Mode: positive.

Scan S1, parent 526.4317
strong (>30%): 89.0593 133.0855 327.2012 [C14H31O8+]
medium (5-30%): 177.1118 239.1487 [C10H23O6+]
weak (<5%): 87.0436 221.1383 283.1754 [C12H27O7+]
Likely formula C27H56O8 ([M+NH4]+, ion C27H60NO8+). Likely class: Organooxygen compounds. Estimated probability 0.99. RT 10.4 min.
Possible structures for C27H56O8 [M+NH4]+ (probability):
- 0.19 CCCCCCCCCCCCCOCCOCCOCCOCCOCCOCCOCCO
- 0.10 CCCCCCCCCCCC(C)OCCOCCOCCOCCOCCOCCOCCO (in silico)
- 0.71 none of these

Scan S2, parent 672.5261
strong (>30%): 89.0596 [C4H9O2+] 133.0860 [C6H13O3+]
medium (5-30%): 87.0440 [C4H7O2+] 177.1126 [C8H17O4+] 197.1903 [C13H25O+] 459.2823 [C20H43O11+]
weak (<5%): 221.1397 371.2308 415.2566 672.5294 [C34H74NO11+ precursor]
Likely formula C34H70O11 ([M+NH4]+, ion C34H74NO11+). Likely class: Organooxygen compounds. Estimated probability 0.91. RT 10.0 min.
Possible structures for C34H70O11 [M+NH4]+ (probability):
- 0.28 CCCCCCCCCCCCCCOCCOCCOCCOCCOCCOCCOCCOCCOCCOCCO
- 0.05 CCCCCCCCCCCCC(C)OCCOCCOCCOCCOCCOCCOCCOCCOCCOCCO (in silico)
- 0.67 none of these

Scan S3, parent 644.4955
strong (>30%): 89.0596 [C4H9O2+] 133.0860 [C6H13O3+]
medium (5-30%): 87.0439 [C4H7O2+] 177.1126 [C8H17O4+] 459.2822 [C20H43O11+]
weak (<5%): 221.1391 [C10H21O5+] 283.1750 [C12H27O7+] 415.2549 [C18H39O10+]
Level 3: related to the [M+NH4]+ ion of Polidocanol, CCCCCCCCCCCCOCCOCCOCCOCCOCCOCCOCCOCCOCCO, with +C2H4O (+44.0262 Da). (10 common, 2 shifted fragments) So [M+NH4]+ of C32H66O11. Treat the relationship as a lead only. RT 10.1 min.

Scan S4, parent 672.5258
strong (>30%): 89.0596 [C4H9O2+] 133.0860 [C6H13O3+]
medium (5-30%): 87.0439 [C4H7O2+] 177.1124 [C8H17O4+] 459.2820 [C20H43O11+]
weak (<5%): 197.1900 221.1391 283.1767 371.2281 672.5326 [C34H74NO11+ precursor]
Likely formula C34H70O11 ([M+NH4]+, ion C34H74NO11+). Likely class: Organooxygen compounds. Estimated probability 0.93. RT 10.4 min.
Possible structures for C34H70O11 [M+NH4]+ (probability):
- 0.28 CCCCCCCCCCCCCCOCCOCCOCCOCCOCCOCCOCCOCCOCCOCCO
- 0.05 CCCCCCCCCCCCC(C)OCCOCCOCCOCCOCCOCCOCCOCCOCCOCCO (in silico)
- 0.67 none of these

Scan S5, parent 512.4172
strong (>30%): 89.0594 [C4H9O2+] 133.0856 [C6H13O3+] 327.2014 [C14H31O8+]
medium (5-30%): 177.1119 [C8H17O4+] 283.1761 [C12H27O7+]
weak (<5%): 87.0439 151.0963 195.1216 221.1381 239.1492 [C10H23O6+]
Likely formula C26H54O8 ([M+NH4]+, ion C26H58NO8+). Likely class: Organooxygen compounds. Estimated probability 0.96. RT 10.1 min.
Possible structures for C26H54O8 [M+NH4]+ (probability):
- 0.30 Dodecylheptaglycol, CCCCCCCCCCCCOCCOCCOCCOCCOCCOCCOCCO
- 0.05 CCCCCCCCCCC(C)OCCOCCOCCOCCOCCOCCOCCO (in silico)
- 0.65 none of these

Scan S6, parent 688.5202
strong (>30%): 89.0595 [C4H9O2+] 133.0859 [C6H13O3+]
medium (5-30%): 87.0439 [C4H7O2+] 177.1124 [C8H17O4+] 503.3079 [C22H47O12+]
weak (<5%): 131.0705 221.1398 283.1753 415.2564 459.2823
Likely formula C34H70O12 ([M+NH4]+, ion C34H74NO12+). Likely class: Organooxygen compounds. Estimated probability 0.89. RT 10.1 min.
Possible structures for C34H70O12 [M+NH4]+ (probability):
- 0.36 CCCCCCCCCCCCOCCOCCOCCOCCOCCOCCOCCOCCOCCOCCOCCO
- 0.04 CCCCCCCCCCC(C)OCCOCCOCCOCCOCCOCCOCCOCCOCCOCCOCCO (in silico)
- 0.60 none of these

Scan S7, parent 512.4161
strong (>30%): 89.0593 [C4H9O2+] 133.0854 [C6H13O3+] 327.2012 [C14H31O8+]
medium (5-30%): 177.1118 [C8H17O4+] 239.1490 [C10H23O6+] 283.1751 [C12H27O7+]
weak (<5%): 87.0436 [C4H7O2+] 195.1223 221.1379
Likely formula C26H54O8 ([M+NH4]+, ion C26H58NO8+). Likely class: Organooxygen compounds. Estimated probability 0.96. RT 10.4 min.
Possible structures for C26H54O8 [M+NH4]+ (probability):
- 0.30 Dodecylheptaglycol, CCCCCCCCCCCCOCCOCCOCCOCCOCCOCCOCCO
- 0.05 CCCCCCCCCCC(C)OCCOCCOCCOCCOCCOCCOCCO (in silico)
- 0.65 none of these

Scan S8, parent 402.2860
strong (>30%): 84.0443 [C4H6NO+] 102.0549 [C4H8NO2+] 130.0500 [C5H8NO3+] 131.0533 148.0606 [C5H10NO4+]
medium (5-30%): 85.0477 103.0583 149.0640
weak (<5%): 69.0698 [C5H9+] 83.0854 [C6H11+]
Likely formula C21H39NO6 ([M+H]+, ion C21H40NO6+). Likely class: Carboxylic acids and derivatives. Estimated probability 0.97. RT 10.2 min.
Possible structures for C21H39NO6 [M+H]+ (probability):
- 0.11 3-hydroxyhexadecanoyl glutamic acid, CCCCCCCCCCCCCC(O)CC(=O)NC(CCC(=O)O)C(=O)O (in silico)
- 0.09 2-(16-hydroxyhexadecanoylamino)pentanedioic acid, O=C(O)CCC(NC(=O)CCCCCCCCCCCCCCCO)C(=O)O
- 0.80 none of these

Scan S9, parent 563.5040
strong (>30%): 81.0694 [C6H9+] 83.0851 [C6H11+] 95.0850 [C7H11+] 109.1007 [C8H13+] 563.5028 [C36H67O4+ precursor]
medium (5-30%): 97.1006 [C7H13+] 121.1006 [C9H13+] 123.1163 [C9H15+] 135.1163 [C10H15+] 251.2365 [C17H31O+]
Likely formula C36H68O5 ([M+H-H2O]+, ion C36H67O4+). Likely class: Glycerolipids. Estimated probability 0.93. RT 10.3 min.

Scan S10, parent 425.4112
strong (>30%): 152.1435 [C10H18N+]
medium (5-30%): 70.0651 [C4H8N+] 86.0600 [C4H8NO+] 88.0757 [C4H10NO+] 112.1121 [C7H14N+] 114.1278 [C7H16N+] 170.1542 [C10H20NO+] 296.2954 [C19H38NO+] 407.4002 [C26H51N2O+] 425.4107 [C26H53N2O2+ precursor]
Ion formula probably C26H53N2O2+. Estimated probability 0.61. RT 10.0 min.

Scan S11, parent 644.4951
strong (>30%): 89.0596 [C4H9O2+] 133.0860 [C6H13O3+]
medium (5-30%): 87.0439 [C4H7O2+] 177.1124 [C8H17O4+] 459.2818 [C20H43O11+]
weak (<5%): 131.0704 221.1391 283.1754 371.2273 415.2557 [C18H39O10+]
Likely formula C32H66O11 ([M+NH4]+, ion C32H70NO11+). Likely class: Organooxygen compounds. Estimated probability 0.90. RT 10.0 min.
Possible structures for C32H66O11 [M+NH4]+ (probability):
- 0.37 CCCCCCCCCCCCOCCOCCOCCOCCOCCOCCOCCOCCOCCOCCO
- 0.06 CC(C)CC(C)CC(CC(C)C)OCCOCCOCCOCCOCCOCCOCCOCCOCCOCCO
- 0.04 CCCCCCCCCCC(C)OCCOCCOCCOCCOCCOCCOCCOCCOCCOCCO (in silico)
- 0.53 none of these

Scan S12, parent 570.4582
strong (>30%): 89.0593 [C4H9O2+] 133.0854 [C6H13O3+] 371.2278 [C16H35O9+]
medium (5-30%): 177.1117 [C8H17O4+]
weak (<5%): 87.0436 [C4H7O2+] 155.0422 221.1382 283.1747 [C12H27O7+] 327.2017
Likely formula C29H60O9 ([M+NH4]+, ion C29H64NO9+). Estimated probability 0.96. RT 10.1 min.
Possible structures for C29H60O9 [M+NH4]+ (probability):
- 0.26 CCCCCCCCCCCC(C)OCCOCCOCCOCCOCCOCCOCCOCCO
- 0.14 CCCCCCCCCCCCCOCCOCCOCCOCCOCCOCCOCCOCCO
- 0.04 CCCCCCCCCCC(CC)OCCOCCOCCOCCOCCOCCOCCOCCO (in silico)
- 0.03 CCCCCCC(CCCCCC)OCCOCCOCCOCCOCCOCCOCCOCCO (in silico)
- 0.53 none of these

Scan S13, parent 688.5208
strong (>30%): 89.0596 [C4H9O2+] 133.0860 [C6H13O3+]
medium (5-30%): 87.0439 [C4H7O2+] 177.1127 [C8H17O4+] 503.3077 [C22H47O12+]
weak (<5%): 131.0699 175.0971 221.1395 459.2798 688.5217 [C34H74NO12+ precursor]
Likely formula C34H70O12 ([M+NH4]+, ion C34H74NO12+). Likely class: Organooxygen compounds. Estimated probability 0.89. RT 10.4 min.
Possible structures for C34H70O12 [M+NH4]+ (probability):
- 0.36 CCCCCCCCCCCCOCCOCCOCCOCCOCCOCCOCCOCCOCCOCCOCCO
- 0.04 CCCCCCCCCCC(C)OCCOCCOCCOCCOCCOCCOCCOCCOCCOCCOCCO (in silico)
- 0.60 none of these

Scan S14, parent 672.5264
strong (>30%): 89.0596 [C4H9O2+] 133.0860 [C6H13O3+]
medium (5-30%): 87.0440 [C4H7O2+] 177.1125 [C8H17O4+] 221.1395 459.2823 [C20H43O11+]
weak (<5%): 131.0704 197.1901 239.1485 415.2556
Likely formula C34H70O11 ([M+NH4]+, ion C34H74NO11+). Likely class: Organooxygen compounds. Estimated probability 0.93. RT 10.3 min.
Possible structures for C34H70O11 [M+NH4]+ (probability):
- 0.28 CCCCCCCCCCCCCCOCCOCCOCCOCCOCCOCCOCCOCCOCCOCCO
- 0.05 CCCCCCCCCCCCC(C)OCCOCCOCCOCCOCCOCCOCCOCCOCCOCCO (in silico)
- 0.67 none of these

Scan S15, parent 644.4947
strong (>30%): 89.0596 [C4H9O2+] 133.0860 [C6H13O3+]
medium (5-30%): 87.0439 [C4H7O2+] 177.1125 [C8H17O4+] 459.2822 [C20H43O11+]
weak (<5%): 117.0905 131.0704 221.1385 283.1762 415.2559
Likely formula C32H66O11 ([M+NH4]+, ion C32H70NO11+). Likely class: Organooxygen compounds. Estimated probability 0.90. RT 10.2 min.
Possible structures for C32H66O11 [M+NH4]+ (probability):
- 0.37 CCCCCCCCCCCCOCCOCCOCCOCCOCCOCCOCCOCCOCCOCCO
- 0.06 CC(C)CC(C)CC(CC(C)C)OCCOCCOCCOCCOCCOCCOCCOCCOCCOCCO
- 0.04 CCCCCCCCCCC(C)OCCOCCOCCOCCOCCOCCOCCOCCOCCOCCO (in silico)
- 0.53 none of these

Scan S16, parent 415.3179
strong (>30%): 98.0600 [C5H8NO+] 161.0921 [C6H13N2O3+]
medium (5-30%): 70.0651 [C4H8N+] 115.0866 [C5H11N2O+] 143.0816 [C6H11N2O2+]
weak (<5%): 116.0706 [C5H10NO2+] 397.3070 [C22H41N2O4+]
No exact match. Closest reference: 3-hydroxyhexadecanoyl L-2-aminoadipic acid, CCCCCCCCCCCCCC(O)CC(=O)NC(CCCC(=O)O)C(=O)O ([M+H]+ 416.3007), shifted by -0.9840 (+HN -O). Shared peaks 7, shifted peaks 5. That gives C22H42N2O5 ([M+H]+). The link is tentative. RT 10.1 min.

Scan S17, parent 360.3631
strong (>30%): 91.0541 [C7H7+] 92.0575 269.3035
medium (5-30%): 268.3001 [C18H38N+]
[M]+ of C25H46N: Cetalkonium, CCCCCCCCCCCCCCCC[N+](C)(C)Cc1ccccc1, or an isomer much like it. Likely class: Benzene and substituted derivatives. Estimated probability 0.92. RT 10.1 min.
Possible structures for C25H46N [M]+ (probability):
- 0.92 Cetalkonium, CCCCCCCCCCCCCCCC[N+](C)(C)Cc1ccccc1
- 0.08 none of these

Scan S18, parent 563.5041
strong (>30%): 81.0695 [C6H9+] 83.0852 [C6H11+] 95.0852 [C7H11+] 109.1008 [C8H13+] 563.5037 [C36H67O4+ precursor]
medium (5-30%): 97.1008 [C7H13+] 121.1008 [C9H13+] 123.1164 [C9H15+] 135.1164 [C10H15+] 251.2368 [C17H31O+]
Ion formula C36H67O4+; adduct and structure open. Likely class: Glycerolipids. Estimated probability 0.99. RT 10.0 min.

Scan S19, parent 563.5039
strong (>30%): 81.0695 [C6H9+] 83.0851 [C6H11+] 95.0852 [C7H11+] 109.1008 [C8H13+] 563.5038 [C36H67O4+ precursor]
medium (5-30%): 85.1008 [C6H13+] 97.1008 [C7H13+] 121.1009 [C9H13+] 123.1164 [C9H15+] 135.1165 [C10H15+]
Ion formula C36H67O4+; adduct and structure open. Likely class: Glycerolipids. Estimated probability 0.99. RT 10.1 min.

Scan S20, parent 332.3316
strong (>30%): 91.0543 [C7H7+] 240.2689 [C16H34N+] 332.3314 [C23H42N+ precursor]
[M]+ of C23H42N: Benzyl-dimethyl-tetradecylammonium, CCCCCCCCCCCCCC[N+](C)(C)Cc1ccccc1, or an isomer much like it. Likely class: Benzene and substituted derivatives. Estimated probability 0.97. RT 10.3 min.
Possible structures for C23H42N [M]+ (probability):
- 0.97 Benzyl-dimethyl-tetradecylammonium, CCCCCCCCCCCCCC[N+](C)(C)Cc1ccccc1
- 0.03 none of these

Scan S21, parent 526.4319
strong (>30%): 89.0593 133.0855 327.2013 [C14H31O8+]
medium (5-30%): 177.1119 283.1754 [C12H27O7+]
weak (<5%): 87.0436 221.1384 239.1490 [C10H23O6+]
Likely formula C27H56O8 ([M+NH4]+, ion C27H60NO8+). Estimated probability 0.99. RT 10.2 min.
Possible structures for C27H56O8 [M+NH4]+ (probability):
- 0.19 CCCCCCCCCCCCCOCCOCCOCCOCCOCCOCCOCCO
- 0.10 CCCCCCCCCCCC(C)OCCOCCOCCOCCOCCOCCOCCO (in silico)
- 0.71 none of these

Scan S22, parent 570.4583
strong (>30%): 89.0593 [C4H9O2+] 133.0855 [C6H13O3+] 371.2278 [C16H35O9+]
medium (5-30%): 132.0651 177.1119 [C8H17O4+]
weak (<5%): 87.0437 [C4H7O2+] 221.1384 283.1751 327.2014 [C14H31O8+]
Likely formula C29H60O9 ([M+NH4]+, ion C29H64NO9+). Estimated probability 0.95. RT 10.3 min.
Possible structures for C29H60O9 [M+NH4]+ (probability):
- 0.26 CCCCCCCCCCCC(C)OCCOCCOCCOCCOCCOCCOCCOCCO
- 0.14 CCCCCCCCCCCCCOCCOCCOCCOCCOCCOCCOCCOCCO
- 0.04 CCCCCCCCCCC(CC)OCCOCCOCCOCCOCCOCCOCCOCCO (in silico)
- 0.03 CCCCCCC(CCCCCC)OCCOCCOCCOCCOCCOCCOCCOCCO (in silico)
- 0.53 none of these

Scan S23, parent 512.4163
strong (>30%): 89.0596 [C4H9O2+] 133.0859 [C6H13O3+] 327.2014 [C14H31O8+]
medium (5-30%): 177.1121 [C8H17O4+] 283.1756 [C12H27O7+]
weak (<5%): 87.0440 111.0666 195.1231 239.1492 [C10H23O6+]
Likely formula C26H54O8 ([M+NH4]+, ion C26H58NO8+). Likely class: Organooxygen compounds. Estimated probability 0.96. RT 10.1 min.
Possible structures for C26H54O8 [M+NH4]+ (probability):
- 0.30 Dodecylheptaglycol, CCCCCCCCCCCCOCCOCCOCCOCCOCCOCCOCCO
- 0.05 CCCCCCCCCCC(C)OCCOCCOCCOCCOCCOCCOCCO (in silico)
- 0.65 none of these

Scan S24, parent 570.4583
strong (>30%): 89.0593 [C4H9O2+] 133.0854 [C6H13O3+] 371.2278 [C16H35O9+]
medium (5-30%): 177.1117 [C8H17O4+]
weak (<5%): 87.0436 [C4H7O2+] 157.0268 221.1383 283.1753 327.2010 [C14H31O8+] 485.2500
Likely formula C29H60O9 ([M+NH4]+, ion C29H64NO9+). Likely class: Organooxygen compounds. Estimated probability 0.96. RT 10.0 min.
Possible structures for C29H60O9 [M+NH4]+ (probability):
- 0.26 CCCCCCCCCCCC(C)OCCOCCOCCOCCOCCOCCOCCOCCO
- 0.14 CCCCCCCCCCCCCOCCOCCOCCOCCOCCOCCOCCOCCO
- 0.04 CCCCCCCCCCC(CC)OCCOCCOCCOCCOCCOCCOCCOCCO (in silico)
- 0.03 CCCCCCC(CCCCCC)OCCOCCOCCOCCOCCOCCOCCOCCO (in silico)
- 0.53 none of these

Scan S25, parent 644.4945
strong (>30%): 89.0596 [C4H9O2+] 133.0860 [C6H13O3+]
medium (5-30%): 87.0440 [C4H7O2+] 177.1122 [C8H17O4+] 459.2801 [C20H43O11+]
weak (<5%): 131.0704 [C6H11O3+] 221.1389 [C10H21O5+] 371.2284 [C16H35O9+] 415.2540 [C18H39O10+]
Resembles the [M+NH4]+ spectrum of Polidocanol (CCCCCCCCCCCCOCCOCCOCCOCCOCCOCCOCCOCCOCCO, m/z 600.4681); the precursor differs by +C2H4O. (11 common, 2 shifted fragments) So [M+NH4]+ of C32H66O11. The scaffold is a hypothesis. RT 10.4 min.

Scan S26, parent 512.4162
strong (>30%): 89.0596 [C4H9O2+] 133.0859 [C6H13O3+] 327.2015 [C14H31O8+]
medium (5-30%): 177.1123 [C8H17O4+] 283.1761 [C12H27O7+]
weak (<5%): 87.0441 221.1379 227.2012 239.1488 [C10H23O6+]
Likely formula C26H54O8 ([M+NH4]+, ion C26H58NO8+). Likely class: Organooxygen compounds. Estimated probability 0.96. RT 10.3 min.
Possible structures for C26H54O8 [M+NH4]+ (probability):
- 0.30 Dodecylheptaglycol, CCCCCCCCCCCCOCCOCCOCCOCCOCCOCCOCCO
- 0.05 CCCCCCCCCCC(C)OCCOCCOCCOCCOCCOCCOCCO (in silico)
- 0.65 none of these

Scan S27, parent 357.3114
strong (>30%): 70.0650 [C4H8N+] 112.0756 [C6H10NO+]
medium (5-30%): 129.1023 [C6H13N2O+] 227.1188 339.3020 [C20H39N2O2+]
weak (<5%): 100.0757 147.1130 [C6H15N2O2+] 268.2647 280.2649 287.1409
Likely formula C20H40N2O3 ([M+H]+, ion C20H41N2O3+). Estimated probability 0.94. RT 10.0 min.

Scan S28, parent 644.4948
strong (>30%): 89.0597 [C4H9O2+] 133.0861 [C6H13O3+]
medium (5-30%): 87.0440 [C4H7O2+] 177.1127 [C8H17O4+] 459.2823 [C20H43O11+]
weak (<5%): 131.0705 [C6H11O3+] 221.1392 [C10H21O5+] 283.1770 371.2296 415.2558 [C18H39O10+]
Level 3: related to the [M+NH4]+ ion of Polidocanol, CCCCCCCCCCCCOCCOCCOCCOCCOCCOCCOCCOCCOCCO, with +C2H4O (+44.0262 Da). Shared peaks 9, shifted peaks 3. So [M+NH4]+ of C32H66O11. The formula is firmer than the structure. RT 10.3 min.

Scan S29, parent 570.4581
strong (>30%): 89.0597 [C4H9O2+] 133.0860 [C6H13O3+] 371.2279 [C16H35O9+]
medium (5-30%): 177.1123 [C8H17O4+]
weak (<5%): 87.0440 [C4H7O2+] 132.0657 221.1387 239.1492 283.1752 327.2016 [C14H31O8+]
Likely formula C29H60O9 ([M+NH4]+, ion C29H64NO9+). Likely class: Organooxygen compounds. Estimated probability 0.96. RT 10.3 min.
Possible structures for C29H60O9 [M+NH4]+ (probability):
- 0.26 CCCCCCCCCCCC(C)OCCOCCOCCOCCOCCOCCOCCOCCO
- 0.14 CCCCCCCCCCCCCOCCOCCOCCOCCOCCOCCOCCOCCO
- 0.04 CCCCCCCCCCC(CC)OCCOCCOCCOCCOCCOCCOCCOCCO (in silico)
- 0.03 CCCCCCC(CCCCCC)OCCOCCOCCOCCOCCOCCOCCOCCO (in silico)
- 0.53 none of these

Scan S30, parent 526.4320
strong (>30%): 89.0597 133.0860 327.2017 [C14H31O8+]
medium (5-30%): 177.1123
weak (<5%): 87.0440 221.1385 239.1494 [C10H23O6+] 283.1756 [C12H27O7+]
Likely formula C27H56O8 ([M+NH4]+, ion C27H60NO8+). Likely class: Organooxygen compounds. Estimated probability 0.99. RT 10.3 min.
Possible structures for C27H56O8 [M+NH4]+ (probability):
- 0.19 CCCCCCCCCCCCCOCCOCCOCCOCCOCCOCCOCCO
- 0.10 CCCCCCCCCCCC(C)OCCOCCOCCOCCOCCOCCOCCO (in silico)
- 0.71 none of these

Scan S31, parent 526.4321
strong (>30%): 89.0593 133.0855 327.2014 [C14H31O8+]
medium (5-30%): 177.1120
weak (<5%): 87.0436 221.1387 239.1489 [C10H23O6+] 283.1753 [C12H27O7+]
Likely formula C27H56O8 ([M+NH4]+, ion C27H60NO8+). Likely class: Organooxygen compounds. Estimated probability 0.99. RT 10.3 min.
Possible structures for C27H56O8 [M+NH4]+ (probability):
- 0.19 CCCCCCCCCCCCCOCCOCCOCCOCCOCCOCCOCCO
- 0.10 CCCCCCCCCCCC(C)OCCOCCOCCOCCOCCOCCOCCO (in silico)
- 0.71 none of these

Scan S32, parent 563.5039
strong (>30%): 81.0695 [C6H9+] 83.0851 [C6H11+] 95.0851 [C7H11+] 109.1008 [C8H13+] 563.5031 [C36H67O4+ precursor]
medium (5-30%): 97.1008 [C7H13+] 121.1007 [C9H13+] 135.1165 [C10H15+] 149.1321 [C11H17+] 251.2367 [C17H31O+]
Ion formula C36H67O4+; adduct and structure open. Estimated probability 0.99. RT 10.2 min.

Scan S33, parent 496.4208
strong (>30%): 89.0593 133.0855 283.1754 [C12H27O7+]
medium (5-30%): 177.1119 197.1896 [C13H25O+] 239.1490 [C10H23O6+]
weak (<5%): 87.0438 109.1010 195.1225
Likely formula C26H54O7 ([M+NH4]+, ion C26H58NO7+). Likely class: Organooxygen compounds. Estimated probability 0.92. RT 10.4 min.
Possible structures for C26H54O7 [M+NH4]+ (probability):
- 0.30 3,6,9,12,15,18-Hexaoxadotriacontan-1-ol, CCCCCCCCCCCCCCOCCOCCOCCOCCOCCOCCO
- 0.07 CCCCCCCCCCCCC(C)OCCOCCOCCOCCOCCOCCO (in silico)
- 0.63 none of these

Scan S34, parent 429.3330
strong (>30%): 70.0649 [C4H8N+] 112.0754 [C6H10NO+] 175.1078 [C7H15N2O3+]
medium (5-30%): 115.0864 [C5H11N2O+]
weak (<5%): 116.0704 129.1021 157.0971 [C7H13N2O2+] 351.3022 411.3235
Likely formula C23H44N2O5 ([M+H]+, ion C23H45N2O5+). Likely class: Carboxylic acids and derivatives. Estimated probability 0.99. RT 10.1 min.
Possible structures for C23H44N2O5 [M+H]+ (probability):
- 0.10 CCCCCCCCCCCCCC(O)CC(=O)NC(CCCNC(C)=O)C(=O)O (in silico)
- 0.05 CCCCCCCCCCCCCC(O)CC(=O)NCCCC(NC(C)=O)C(=O)O (in silico)
- 0.85 none of these

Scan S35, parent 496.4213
strong (>30%): 89.0594 133.0856 283.1757 [C12H27O7+]
medium (5-30%): 177.1121 195.1227 [C8H19O5+] 197.1895 [C13H25O+] 239.1490 [C10H23O6+]
weak (<5%): 87.0440 105.0695 296.0652
Likely formula C26H54O7 ([M+NH4]+, ion C26H58NO7+). Likely class: Organooxygen compounds. Estimated probability 0.92. RT 10.3 min.
Possible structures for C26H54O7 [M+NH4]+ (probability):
- 0.30 3,6,9,12,15,18-Hexaoxadotriacontan-1-ol, CCCCCCCCCCCCCCOCCOCCOCCOCCOCCOCCO
- 0.07 CCCCCCCCCCCCC(C)OCCOCCOCCOCCOCCOCCO (in silico)
- 0.63 none of these

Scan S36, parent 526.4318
strong (>30%): 89.0593 133.0855 327.2014 [C14H31O8+]
medium (5-30%): 177.1120
weak (<5%): 87.0436 [C4H7O2+] 239.1486 [C10H23O6+] 283.1747 [C12H27O7+]
Likely formula C27H56O8 ([M+NH4]+, ion C27H60NO8+). Likely class: Organooxygen compounds. Estimated probability 0.99. RT 10.0 min.
Possible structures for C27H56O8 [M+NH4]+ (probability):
- 0.19 CCCCCCCCCCCCCOCCOCCOCCOCCOCCOCCOCCO
- 0.10 CCCCCCCCCCCC(C)OCCOCCOCCOCCOCCOCCOCCO (in silico)
- 0.71 none of these

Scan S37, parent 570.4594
strong (>30%): 89.0593 [C4H9O2+] 133.0854 [C6H13O3+] 371.2277 [C16H35O9+]
medium (5-30%): 177.1117 [C8H17O4+]
weak (<5%): 87.0436 [C4H7O2+] 221.1374 283.1751 327.2008
Likely formula C29H60O9 ([M+NH4]+, ion C29H64NO9+). Estimated probability 0.96. RT 10.1 min.
Possible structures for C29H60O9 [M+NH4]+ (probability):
- 0.26 CCCCCCCCCCCC(C)OCCOCCOCCOCCOCCOCCOCCOCCO
- 0.14 CCCCCCCCCCCCCOCCOCCOCCOCCOCCOCCOCCOCCO
- 0.04 CCCCCCCCCCC(CC)OCCOCCOCCOCCOCCOCCOCCOCCO (in silico)
- 0.03 CCCCCCC(CCCCCC)OCCOCCOCCOCCOCCOCCOCCOCCO (in silico)
- 0.53 none of these

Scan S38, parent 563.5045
strong (>30%): 81.0695 [C6H9+] 83.0851 [C6H11+] 95.0852 [C7H11+] 109.1008 [C8H13+] 563.5037 [C36H67O4+ precursor]
medium (5-30%): 97.1008 [C7H13+] 121.1008 [C9H13+] 123.1163 [C9H15+] 135.1164 [C10H15+] 251.2369 [C17H31O+]
Ion formula C36H67O4+; adduct and structure open. Likely class: Glycerolipids. Estimated probability 0.99. RT 10.3 min.

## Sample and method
Organism or sample type: Burkholderia
Acquired on: Orbitrap ID-X
Preparation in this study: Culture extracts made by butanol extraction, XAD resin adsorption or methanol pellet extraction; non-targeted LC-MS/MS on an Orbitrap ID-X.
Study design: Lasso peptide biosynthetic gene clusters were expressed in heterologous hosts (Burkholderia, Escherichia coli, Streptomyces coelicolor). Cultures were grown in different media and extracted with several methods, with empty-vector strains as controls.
This injection: method: Orbitrap ID-X LC-MS/MS; extract: butanol; medium: M20
Dataset: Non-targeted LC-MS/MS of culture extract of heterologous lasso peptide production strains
